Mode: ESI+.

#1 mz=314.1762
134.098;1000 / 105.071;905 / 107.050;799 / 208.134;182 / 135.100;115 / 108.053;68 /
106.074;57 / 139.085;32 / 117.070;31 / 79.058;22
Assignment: The ion is C19H24NO3+. (p = 0.99). Retention time: 206 s.
Peak formulas, by exact mass: 208.134 C12H18NO2+ | 134.098 C9H12N+ | 107.050 C7H7O+ | 105.071 C8H9+

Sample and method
Source given for the study: fish gut microbiome
Mass spectrometer: maXis
Sample metadata: method: maXis LC-MS/MS; material: gut microbiome culture with seaweed
Project: Seaweed Digestion Cultures
